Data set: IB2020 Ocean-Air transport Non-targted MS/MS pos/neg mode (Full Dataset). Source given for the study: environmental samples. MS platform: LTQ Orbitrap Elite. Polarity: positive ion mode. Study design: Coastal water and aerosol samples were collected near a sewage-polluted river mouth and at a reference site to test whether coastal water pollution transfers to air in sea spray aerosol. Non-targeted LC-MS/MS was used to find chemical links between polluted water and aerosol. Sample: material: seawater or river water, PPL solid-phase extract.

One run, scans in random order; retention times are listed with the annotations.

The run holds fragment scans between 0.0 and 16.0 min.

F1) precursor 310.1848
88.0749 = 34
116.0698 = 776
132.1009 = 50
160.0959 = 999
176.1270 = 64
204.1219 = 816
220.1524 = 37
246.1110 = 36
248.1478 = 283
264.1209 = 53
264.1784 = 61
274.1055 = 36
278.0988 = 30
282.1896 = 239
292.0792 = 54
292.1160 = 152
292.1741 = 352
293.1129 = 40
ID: Ion C13H28NO7+, likely [M+H]+ of C13H27NO7; structure open. RT = 2.4 min.
Assigned peaks: 116.0698 C5H10NO2+; 132.1009 C6H14NO2+; 160.0959 C7H14NO3+; 176.1270 C8H18NO3+; 204.1219 C9H18NO4+; 248.1478 C11H22NO5+ loss of C2H6O2; 264.1784 C12H26NO5+ loss of CH2O2; 282.1896 C12H28NO6+ loss of CO; 292.1741 C13H26NO6+ loss of H2O

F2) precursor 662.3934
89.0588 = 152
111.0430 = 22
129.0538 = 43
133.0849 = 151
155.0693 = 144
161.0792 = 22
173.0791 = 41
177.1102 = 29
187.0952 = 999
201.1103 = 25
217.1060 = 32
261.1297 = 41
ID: Ion C29H60NO15+, likely [M+NH4]+ of C29H56O15; structure open. RT = 5.8 min.
Structure candidates for C29H56O15 [M+NH4]+, most likely first: COC(=O)CCCCC(=O)OCCOCCOCCOCCOCCOCCOCCOCCOCCOCCOCCO (in silico): 0.17; COCCOCCOCCOCCOCCOCCOCCOCCOCCOCCOCCOC(=O)CCCCC(=O)O: 0.07; other: 0.76
Assigned peaks: 89.0588 C4H9O2+; 129.0538 C6H9O3+; 133.0849 C6H13O3+; 155.0693 C8H11O3+; 173.0791 C8H13O4+; 187.0952 C9H15O4+

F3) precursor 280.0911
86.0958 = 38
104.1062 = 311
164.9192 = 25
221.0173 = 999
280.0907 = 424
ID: C8H20NO6P, seen as [M+Na]+; assigned to Glycero-3-phosphocholine, C[N+](C)(C)CCOP(=O)([O-])OCC(O)CO. Class: Glycerophospholipids. RT = 0.6 min.
Structure candidates for C8H20NO6P [M+Na]+, most likely first: Glycero-3-phosphocholine, C[N+](C)(C)CCOP(=O)([O-])OCC(O)CO: 0.98; other: 0.02
Assigned peaks: 104.1062 C5H14NO+ choline; 221.0173 C5H11NaO6P+ (*CCOP(=O)([O-])OCC(O)CO); 280.0907 C8H20NNaO6P+ (precursor)

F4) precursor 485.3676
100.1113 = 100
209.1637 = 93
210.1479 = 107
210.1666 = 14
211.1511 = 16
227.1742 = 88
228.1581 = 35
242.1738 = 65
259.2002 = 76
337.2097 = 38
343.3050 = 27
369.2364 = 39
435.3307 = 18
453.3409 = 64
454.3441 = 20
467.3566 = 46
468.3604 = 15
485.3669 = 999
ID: Ion C25H49N4O5+, likely [M+H]+ of C25H48N4O5; structure open. RT = 4.0 min.
Assigned peaks: 100.1113 C6H14N+; 209.1637 C12H21N2O+; 210.1479 C12H20NO2+; 227.1742 C12H23N2O2+; 228.1581 C12H22NO3+; 242.1738 C13H24NO3+; 259.2002 C13H27N2O3+; 343.3050 C18H39N4O2+; 369.2364 C19H33N2O5+; 435.3307 C24H43N4O3+ loss of CH6O2; 453.3409 C24H45N4O4+ loss of CH4O; 467.3566 C25H47N4O4+ loss of H2O; 485.3669 C25H49N4O5+ (precursor)

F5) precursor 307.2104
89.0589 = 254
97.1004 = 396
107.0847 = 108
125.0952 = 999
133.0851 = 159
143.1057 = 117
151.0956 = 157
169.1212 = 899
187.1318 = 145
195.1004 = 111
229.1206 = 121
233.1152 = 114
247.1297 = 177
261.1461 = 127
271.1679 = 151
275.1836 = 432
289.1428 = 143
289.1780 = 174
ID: Ion C15H31O6+, likely [M+H]+ of C15H30O6; structure open. Class: Fatty Acyls. RT = 6.4 min.
Structure candidates for C15H30O6 [M+H]+, most likely first: COCCCCCCCC(=O)OCCOCCOCCO (in silico): 0.07; COC(=O)CCCCCCCOCCOCCOCCO (in silico): 0.03; other: 0.90
Assigned peaks: 89.0589 C4H9O2+; 97.1004 C7H13+; 107.0847 C8H11+; 125.0952 C8H13O+; 133.0851 C6H13O3+; 143.1057 C8H15O2+; 151.0956 C6H15O4+; 187.1318 C10H19O3+; 275.1836 C14H27O5+ loss of CH4O

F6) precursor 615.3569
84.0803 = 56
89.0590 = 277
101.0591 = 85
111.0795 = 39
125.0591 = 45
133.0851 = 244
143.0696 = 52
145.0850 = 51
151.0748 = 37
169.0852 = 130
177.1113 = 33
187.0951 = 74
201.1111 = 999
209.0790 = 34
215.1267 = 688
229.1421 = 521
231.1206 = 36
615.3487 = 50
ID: Ion formula C28H55O14+; adduct and structure open. Another ion of the same compound would help confirm this. RT = 6.2 min.
Assigned peaks: 89.0590 C4H9O2+; 101.0591 C5H9O2+; 125.0591 C7H9O2+; 133.0851 C6H13O3+; 143.0696 C7H11O3+; 145.0850 C7H13O3+; 169.0852 C9H13O3+; 187.0951 C9H15O4+; 201.1111 C10H17O4+; 215.1267 C11H19O4+; 229.1421 C12H21O4+; 615.3487 C28H55O14+ (precursor)

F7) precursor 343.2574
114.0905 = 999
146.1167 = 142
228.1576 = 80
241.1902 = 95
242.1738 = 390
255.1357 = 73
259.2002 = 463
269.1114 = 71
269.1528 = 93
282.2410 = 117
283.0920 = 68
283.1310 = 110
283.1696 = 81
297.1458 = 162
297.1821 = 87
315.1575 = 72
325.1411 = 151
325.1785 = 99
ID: Ion C18H35N2O4+, likely [M+H]+ of C18H34N2O4; structure open. RT = 6.1 min.
Assigned peaks: 114.0905 C6H12NO+; 146.1167 C7H16NO2+; 228.1576 C12H22NO3+; 241.1902 C13H25N2O2+; 242.1738 C13H24NO3+; 259.2002 C13H27N2O3+ loss of C5H8O; 282.2410 C17H32NO2+ loss of CH3NO2

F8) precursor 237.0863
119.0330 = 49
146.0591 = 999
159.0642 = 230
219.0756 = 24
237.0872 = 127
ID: Ion formula C11H13N2O4+; adduct and structure open. RT = 0.9 min.
Structure candidates for C11H12N2O4 [M+H]+, most likely first: 3-(3-hydroxy-2-oxo-2,3-dihydro-1H-indol-3-yl)-alanine, NC(CC1(O)C(=O)Nc2ccccc21)C(=O)O: 0.34; O=C(O)C(Cc1c[nH]c2ccc(O)cc12)NO: 0.06; Formylkynurenine, NC(CC(=O)c1ccccc1NC=O)C(=O)O: 0.04; other: 0.56
Assigned peaks: 119.0330 C4H7O4+; 146.0591 C9H8NO+ loss of C2H5NO3; 159.0642 C7H11O4+ loss of C4H2N2; 237.0872 C11H13N2O4+ (precursor)

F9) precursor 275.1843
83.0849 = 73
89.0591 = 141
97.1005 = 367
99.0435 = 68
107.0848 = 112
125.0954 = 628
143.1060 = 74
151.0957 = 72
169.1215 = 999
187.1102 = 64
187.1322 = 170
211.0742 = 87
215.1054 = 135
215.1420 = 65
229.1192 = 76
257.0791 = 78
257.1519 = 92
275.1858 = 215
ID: Ion formula C14H27O5+; adduct and structure open. RT = 6.4 min.
Assigned peaks: 83.0849 C6H11+; 89.0591 C4H9O2+; 97.1005 C7H13+; 99.0435 C5H7O2+; 107.0848 C8H11+; 125.0954 C8H13O+; 143.1060 C8H15O2+; 151.0957 C6H15O4+; 169.1215 C10H17O2+; 187.1102 C13H15O+ loss of CH12O4; 187.1322 C10H19O3+ loss of C4H8O2; 275.1858 C14H27O5+ (precursor)

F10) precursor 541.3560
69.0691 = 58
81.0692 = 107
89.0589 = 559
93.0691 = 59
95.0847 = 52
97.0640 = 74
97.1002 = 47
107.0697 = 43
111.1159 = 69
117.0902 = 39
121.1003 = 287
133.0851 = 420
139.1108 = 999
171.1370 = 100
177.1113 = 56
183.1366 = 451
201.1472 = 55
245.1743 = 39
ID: Ion formula C26H53O11+; adduct and structure open. RT = 7.5 min.
Assigned peaks: 69.0691 C5H9+; 81.0692 C6H9+; 89.0589 C4H9O2+; 93.0691 C7H9+; 95.0847 C7H11+; 97.0640 C6H9O+; 97.1002 C7H13+; 107.0697 C4H11O3+; 111.1159 C8H15+; 121.1003 C9H13+; 133.0851 C6H13O3+; 139.1108 C9H15O+; 171.1370 C10H19O2+; 177.1113 C8H17O4+; 183.1366 C11H19O2+; 201.1472 C11H21O3+

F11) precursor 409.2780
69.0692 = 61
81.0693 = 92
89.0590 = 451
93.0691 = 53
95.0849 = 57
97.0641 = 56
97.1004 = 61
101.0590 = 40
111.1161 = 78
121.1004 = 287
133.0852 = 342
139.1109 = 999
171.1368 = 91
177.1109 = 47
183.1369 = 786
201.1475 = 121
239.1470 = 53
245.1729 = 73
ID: Ion C20H41O8+, likely [M+H]+ of C20H40O8; structure open. RT = 7.4 min.
Assigned peaks: 69.0692 C5H9+; 81.0693 C6H9+; 89.0590 C4H9O2+; 93.0691 C7H9+; 95.0849 C7H11+; 97.0641 C6H9O+; 97.1004 C7H13+; 111.1161 C8H15+; 121.1004 C9H13+; 133.0852 C6H13O3+; 139.1109 C9H15O+; 171.1368 C10H19O2+; 177.1109 C8H17O4+; 183.1369 C11H19O2+; 201.1475 C11H21O3+; 239.1470 C10H23O6+; 245.1729 C13H25O4+

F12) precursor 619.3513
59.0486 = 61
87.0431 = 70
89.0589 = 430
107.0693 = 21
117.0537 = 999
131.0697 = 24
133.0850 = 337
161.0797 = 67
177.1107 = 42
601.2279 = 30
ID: Ion C27H55O15+, likely [M+H]+ of C27H54O15; structure open. RT = 4.8 min.
Structure candidates for C27H54O15 [M+H]+, most likely first: COC(=O)COCCOCCOCCOCCOCCOCCOCCOCCOCCOCCOCCOCCO: 0.46; O=C(O)CCOCCOCCOCCOCCOCCOCCOCCOCCOCCOCCOCCOCCO: 0.15; other: 0.39
Assigned peaks: 59.0486 C3H7O+; 87.0431 C4H7O2+; 89.0589 C4H9O2+; 117.0537 C5H9O3+; 133.0850 C6H13O3+; 161.0797 C7H13O4+; 177.1107 C8H17O4+

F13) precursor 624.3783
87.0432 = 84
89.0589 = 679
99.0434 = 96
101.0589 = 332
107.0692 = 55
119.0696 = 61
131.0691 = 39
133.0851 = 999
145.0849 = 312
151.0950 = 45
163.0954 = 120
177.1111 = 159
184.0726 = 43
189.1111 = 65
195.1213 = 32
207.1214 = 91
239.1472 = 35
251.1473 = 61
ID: Ion C26H58NO15+, likely [M+NH4]+ of C26H54O15; structure open. RT = 3.6 min.
Assigned peaks: 87.0432 C4H7O2+; 89.0589 C4H9O2+; 99.0434 C5H7O2+; 101.0589 C5H9O2+; 107.0692 C4H11O3+; 119.0696 C5H11O3+; 133.0851 C6H13O3+; 145.0849 C7H13O3+; 151.0950 C6H15O4+; 163.0954 C7H15O4+; 177.1111 C8H17O4+; 189.1111 C9H17O4+; 207.1214 C9H19O5+; 251.1473 C11H23O6+

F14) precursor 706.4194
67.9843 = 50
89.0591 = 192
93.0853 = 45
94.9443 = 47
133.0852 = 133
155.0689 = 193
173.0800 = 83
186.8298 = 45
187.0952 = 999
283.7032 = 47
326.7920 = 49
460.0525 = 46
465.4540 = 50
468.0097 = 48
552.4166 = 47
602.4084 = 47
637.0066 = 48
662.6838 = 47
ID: Ion C31H64NO16+, likely [M+NH4]+ of C31H60O16; structure open. RT = 5.9 min.
Structure candidates for C31H60O16 [M+NH4]+, most likely first: COC(=O)CCCCC(=O)OCCOCCOCCOCCOCCOCCOCCOCCOCCOCCOCCOCCO (in silico): 0.13; COCCOCCOCCOCCOCCOCCOCCOCCOCCOCCOCCOCCOC(=O)CCCCC(=O)O: 0.12; other: 0.75
Assigned peaks: 89.0591 C4H9O2+; 133.0852 C6H13O3+; 155.0689 C8H11O3+; 173.0800 C8H13O4+; 187.0952 C9H15O4+; 602.4084 C28H60NO12+

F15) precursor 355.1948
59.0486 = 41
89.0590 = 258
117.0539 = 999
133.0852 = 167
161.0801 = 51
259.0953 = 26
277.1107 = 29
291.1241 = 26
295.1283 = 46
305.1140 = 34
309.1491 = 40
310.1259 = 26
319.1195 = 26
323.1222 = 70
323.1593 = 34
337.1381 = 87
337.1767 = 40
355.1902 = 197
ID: Ion C15H31O9+, likely [M+H]+ of C15H30O9; structure open. RT = 3.7 min.
Structure candidates for C15H30O9 [M+H]+, most likely first: COC(=O)COCCOCCOCCOCCOCCOCCO: 0.38; O=C(O)CCOCCOCCOCCOCCOCCOCCO: 0.13; other: 0.49
Assigned peaks: 59.0486 C3H7O+; 89.0590 C4H9O2+; 117.0539 C5H9O3+; 133.0852 C6H13O3+; 161.0801 C7H13O4+; 355.1902 C15H31O9+ (precursor)

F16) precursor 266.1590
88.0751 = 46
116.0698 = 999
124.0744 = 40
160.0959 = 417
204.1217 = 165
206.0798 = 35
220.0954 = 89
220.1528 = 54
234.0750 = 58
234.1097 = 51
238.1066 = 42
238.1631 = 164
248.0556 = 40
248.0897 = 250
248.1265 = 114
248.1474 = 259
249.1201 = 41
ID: Ion C11H24NO6+, likely [M+H]+ of C11H23NO6; structure open. RT = 1.9 min.
Assigned peaks: 88.0751 C4H10NO+; 116.0698 C5H10NO2+; 160.0959 C7H14NO3+; 204.1217 C9H18NO4+ loss of C2H6O2; 220.1528 C10H22NO4+ loss of CH2O2; 238.1631 C10H24NO5+ loss of CO; 248.1474 C11H22NO5+ loss of H2O

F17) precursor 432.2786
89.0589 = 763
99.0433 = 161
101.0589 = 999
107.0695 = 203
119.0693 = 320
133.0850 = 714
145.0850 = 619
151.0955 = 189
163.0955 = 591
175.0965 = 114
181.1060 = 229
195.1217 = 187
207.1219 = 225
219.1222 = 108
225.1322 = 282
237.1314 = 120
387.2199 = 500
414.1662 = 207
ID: Ion C18H42NO10+, likely [M+NH4]+ of C18H38O10; structure open. Class: Organooxygen compounds. RT = 2.5 min.
Structure candidates for C18H38O10 [M+NH4]+, most likely first: Nonaethylene glycol, OCCOCCOCCOCCOCCOCCOCCOCCOCCO: 0.30; other: 0.70
Assigned peaks: 89.0589 C4H9O2+; 99.0433 C5H7O2+; 101.0589 C5H9O2+; 107.0695 C4H11O3+; 119.0693 C5H11O3+; 133.0850 C6H13O3+; 145.0850 C7H13O3+; 151.0955 C6H15O4+; 163.0955 C7H15O4+; 181.1060 C7H17O5+; 195.1217 C8H19O5+; 207.1219 C9H19O5+; 225.1322 C9H21O6+; 237.1314 C10H21O6+; 387.2199 C16H35O10+ loss of C2H7N

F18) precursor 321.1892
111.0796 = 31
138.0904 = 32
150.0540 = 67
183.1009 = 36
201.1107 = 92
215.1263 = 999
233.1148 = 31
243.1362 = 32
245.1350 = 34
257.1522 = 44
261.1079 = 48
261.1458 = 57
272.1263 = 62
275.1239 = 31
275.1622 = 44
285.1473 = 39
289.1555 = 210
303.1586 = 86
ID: Ion C15H29O7+, likely [M+H]+ of C15H28O7; structure open. RT = 5.9 min.
Assigned peaks: 201.1107 C10H17O4+; 215.1263 C11H19O4+

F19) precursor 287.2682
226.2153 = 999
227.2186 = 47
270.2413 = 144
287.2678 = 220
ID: Ion C16H35N2O2+, likely [M+H]+ of C16H34N2O2; structure open. RT = 7.0 min.
Structure candidates for C16H34N2O2 [M+H]+, most likely first: N-[2-(2-hydroxyethylamino)ethyl]dodecanamide, CCCCCCCCCCCC(=O)NCCNCCO: 0.47; N-(2-aminoethyl)-N-(2-hydroxyethyl)dodecanamide, CCCCCCCCCCCC(=O)N(CCN)CCO: 0.05; other: 0.48
Assigned peaks: 226.2153 C14H28NO+ loss of C2H7NO; 270.2413 C16H32NO2+ loss of NH3; 287.2678 C16H35N2O2+ (precursor)
